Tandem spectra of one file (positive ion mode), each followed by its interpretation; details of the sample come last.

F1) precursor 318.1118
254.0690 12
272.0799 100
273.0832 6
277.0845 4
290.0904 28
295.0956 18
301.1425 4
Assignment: No annotation. Elutes at 3.9 min.

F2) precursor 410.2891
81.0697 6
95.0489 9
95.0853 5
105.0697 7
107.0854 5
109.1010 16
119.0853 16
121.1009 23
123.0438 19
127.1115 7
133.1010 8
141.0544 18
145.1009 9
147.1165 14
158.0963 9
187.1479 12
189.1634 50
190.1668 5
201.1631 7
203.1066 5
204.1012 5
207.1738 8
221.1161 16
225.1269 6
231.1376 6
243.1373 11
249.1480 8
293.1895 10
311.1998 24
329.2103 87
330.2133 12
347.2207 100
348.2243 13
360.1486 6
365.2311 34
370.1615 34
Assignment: C23H40NO5+; most likely C23H36O5 as [M+NH4]+. No structure assigned. Likely class: Prenol lipids. Elutes at 3.9 min.

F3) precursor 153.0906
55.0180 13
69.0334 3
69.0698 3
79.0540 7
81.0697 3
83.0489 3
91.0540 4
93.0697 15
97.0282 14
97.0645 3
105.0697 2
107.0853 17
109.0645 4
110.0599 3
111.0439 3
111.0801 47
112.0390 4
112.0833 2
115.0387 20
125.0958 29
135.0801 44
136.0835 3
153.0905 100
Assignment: The ion is C9H13O2+. Elutes at 3.9 min.

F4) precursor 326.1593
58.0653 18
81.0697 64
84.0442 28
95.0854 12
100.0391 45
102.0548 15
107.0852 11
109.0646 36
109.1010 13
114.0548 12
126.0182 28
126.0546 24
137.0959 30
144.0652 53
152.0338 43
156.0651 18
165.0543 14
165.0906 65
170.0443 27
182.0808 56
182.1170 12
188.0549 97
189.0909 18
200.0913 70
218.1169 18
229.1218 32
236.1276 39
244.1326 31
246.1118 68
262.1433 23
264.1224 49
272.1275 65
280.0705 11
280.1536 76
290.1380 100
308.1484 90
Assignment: C16H24NO6+; most likely C16H23NO6 as [M+H]+. No structure assigned. Elutes at 3.9 min.

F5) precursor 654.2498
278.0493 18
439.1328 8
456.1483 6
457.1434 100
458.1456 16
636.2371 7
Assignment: Formula only (level 4): C28H34F3N7O8, [M+H]+. Elutes at 3.9 min.

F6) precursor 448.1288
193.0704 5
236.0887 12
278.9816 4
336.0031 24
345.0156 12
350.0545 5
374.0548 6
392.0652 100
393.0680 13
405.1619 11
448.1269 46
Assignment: Unassigned. Elutes at 4.0 min.

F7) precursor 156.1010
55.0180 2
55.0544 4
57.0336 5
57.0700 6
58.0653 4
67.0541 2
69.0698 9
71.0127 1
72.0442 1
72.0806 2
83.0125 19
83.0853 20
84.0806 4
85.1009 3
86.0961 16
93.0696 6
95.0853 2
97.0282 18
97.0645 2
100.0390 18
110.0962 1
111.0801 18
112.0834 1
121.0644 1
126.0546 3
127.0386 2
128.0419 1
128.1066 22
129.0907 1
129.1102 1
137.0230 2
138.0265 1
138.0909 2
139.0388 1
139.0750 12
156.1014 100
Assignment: C8H14NO2+; most likely C8H13NO2 as [M+H]+. No structure assigned. Elutes at 4.0 min.
Ranked candidates for C8H13NO2 [M+H]+: Bemegride, CCC1(C)CC(=O)NC(=O)C1 (0.09); 3-hydroxy-2-(2-methylpropyl)-1,2-dihydropyrrol-5-one, CC(C)CC1NC(=O)C=C1O (0.09); 3-butan-2-ylpyrrolidine-2,5-dione, CCC(C)C1CC(=O)NC1=O (0.09); something else (0.73)

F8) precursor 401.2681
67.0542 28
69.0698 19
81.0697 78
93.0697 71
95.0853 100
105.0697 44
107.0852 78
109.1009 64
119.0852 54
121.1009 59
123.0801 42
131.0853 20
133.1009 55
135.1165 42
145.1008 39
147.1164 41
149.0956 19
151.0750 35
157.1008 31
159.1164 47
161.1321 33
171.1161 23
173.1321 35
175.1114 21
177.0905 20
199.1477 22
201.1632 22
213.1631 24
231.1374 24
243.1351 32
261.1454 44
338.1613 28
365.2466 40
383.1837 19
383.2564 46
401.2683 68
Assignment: The ion is C25H37O4+. Elutes at 4.1 min.

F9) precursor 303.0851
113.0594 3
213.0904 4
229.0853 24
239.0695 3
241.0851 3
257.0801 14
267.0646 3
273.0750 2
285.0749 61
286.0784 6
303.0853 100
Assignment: The ion is C16H15O6+. Elutes at 4.1 min.

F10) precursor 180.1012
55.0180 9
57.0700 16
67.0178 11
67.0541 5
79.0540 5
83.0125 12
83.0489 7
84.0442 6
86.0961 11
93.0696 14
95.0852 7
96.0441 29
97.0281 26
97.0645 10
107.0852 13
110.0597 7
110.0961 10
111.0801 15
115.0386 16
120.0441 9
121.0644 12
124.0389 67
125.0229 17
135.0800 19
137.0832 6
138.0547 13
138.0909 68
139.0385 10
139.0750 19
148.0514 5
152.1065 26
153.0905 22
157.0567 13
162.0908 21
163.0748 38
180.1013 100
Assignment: Tentative composition C10H14NO2+. Elutes at 4.1 min.

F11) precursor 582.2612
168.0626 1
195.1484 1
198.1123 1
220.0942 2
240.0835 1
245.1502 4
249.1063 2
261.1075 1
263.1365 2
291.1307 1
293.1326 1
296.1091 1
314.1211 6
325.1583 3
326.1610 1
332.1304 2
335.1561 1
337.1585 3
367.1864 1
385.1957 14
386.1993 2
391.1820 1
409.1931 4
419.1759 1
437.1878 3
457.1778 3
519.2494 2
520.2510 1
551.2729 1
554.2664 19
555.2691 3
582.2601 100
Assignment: Unknown. Elutes at 4.1 min.

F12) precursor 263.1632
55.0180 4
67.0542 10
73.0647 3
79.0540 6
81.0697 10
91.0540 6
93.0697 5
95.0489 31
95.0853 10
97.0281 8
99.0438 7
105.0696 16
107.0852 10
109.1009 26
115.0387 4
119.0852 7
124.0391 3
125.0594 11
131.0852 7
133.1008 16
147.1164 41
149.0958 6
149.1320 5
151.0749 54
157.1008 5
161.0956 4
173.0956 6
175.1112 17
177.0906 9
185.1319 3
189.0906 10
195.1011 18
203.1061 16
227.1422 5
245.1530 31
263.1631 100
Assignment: The ion is C16H23O3+. Elutes at 4.1 min.
Ranked candidates for C16H24O4 [M+H-H2O]+: CC1CCCC=CC2CC(O)CC2C(O)C=CC(=O)O1 (0.28); something else (0.72)

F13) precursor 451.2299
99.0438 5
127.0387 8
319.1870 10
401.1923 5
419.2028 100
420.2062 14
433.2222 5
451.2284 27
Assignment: C22H36NaO8+; most likely C22H36O8 as [M+Na]+. No structure assigned. Elutes at 4.2 min.

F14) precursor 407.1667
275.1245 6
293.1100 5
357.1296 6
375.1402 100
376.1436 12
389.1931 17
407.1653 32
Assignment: C19H28NaO8+; most likely C19H28O8 as [M+Na]+. No structure assigned. Elutes at 4.2 min.

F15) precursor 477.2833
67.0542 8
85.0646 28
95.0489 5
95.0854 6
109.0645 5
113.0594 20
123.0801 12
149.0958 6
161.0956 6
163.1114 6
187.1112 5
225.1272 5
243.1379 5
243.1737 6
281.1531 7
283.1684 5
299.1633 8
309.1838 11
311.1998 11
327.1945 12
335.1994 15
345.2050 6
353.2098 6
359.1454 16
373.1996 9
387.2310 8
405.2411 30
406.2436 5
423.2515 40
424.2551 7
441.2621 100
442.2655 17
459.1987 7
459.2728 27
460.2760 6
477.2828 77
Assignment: The ion is C27H41O7+. Elutes at 4.2 min.

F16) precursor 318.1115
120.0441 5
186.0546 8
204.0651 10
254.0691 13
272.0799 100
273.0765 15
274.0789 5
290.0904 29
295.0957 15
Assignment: Not annotated. Elutes at 4.2 min.

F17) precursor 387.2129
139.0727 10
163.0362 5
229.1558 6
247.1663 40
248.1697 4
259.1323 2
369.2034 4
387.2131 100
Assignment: C21H32NaO5+; most likely C21H32O5 as [M+Na]+. No structure assigned. Elutes at 4.2 min.
Ranked candidates for C21H32O5 [M+Na]+: Talarolutin B, CC1CC(=O)C2=C(O1)OC1(C)CCC3C(C)(C)C(O)CC(O)C3(C)C1C2 (0.21); Tricycloalternarene 6a, CC(CCC(O)C(C)(C)O)C1=CCC2(C)OC3=C(CC12)C(=O)CCC3O (0.11); Tricycloalternarene E, CC(CO)CCCC(C)C1=CCC2(C)OC3=C(CC12O)C(=O)C(O)CC3 (0.11); Tricycloalternarene 6b, CC(CCC(O)C(C)(C)O)C1=CCC2(C)OC3=C(CC12)C(=O)C(O)CC3 (0.08); something else (0.49)

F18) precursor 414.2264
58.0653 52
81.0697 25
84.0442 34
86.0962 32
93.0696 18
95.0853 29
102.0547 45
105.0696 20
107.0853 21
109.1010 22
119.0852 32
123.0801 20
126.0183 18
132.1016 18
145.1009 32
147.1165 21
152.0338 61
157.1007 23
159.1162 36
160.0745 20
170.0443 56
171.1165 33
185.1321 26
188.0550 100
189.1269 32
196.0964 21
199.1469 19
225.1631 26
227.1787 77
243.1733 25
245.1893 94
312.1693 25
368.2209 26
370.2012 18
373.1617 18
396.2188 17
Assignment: Unknown. Elutes at 4.3 min.

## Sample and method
Organism or sample type: Alternaria
Acquired on: Q Exactive
Preparation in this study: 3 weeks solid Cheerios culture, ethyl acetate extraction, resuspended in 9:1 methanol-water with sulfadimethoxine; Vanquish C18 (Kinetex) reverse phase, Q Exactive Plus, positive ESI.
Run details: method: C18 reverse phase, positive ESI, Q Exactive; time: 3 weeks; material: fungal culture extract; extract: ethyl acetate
Dataset: Chemical and Genetic Fungal Diversity
MassIVE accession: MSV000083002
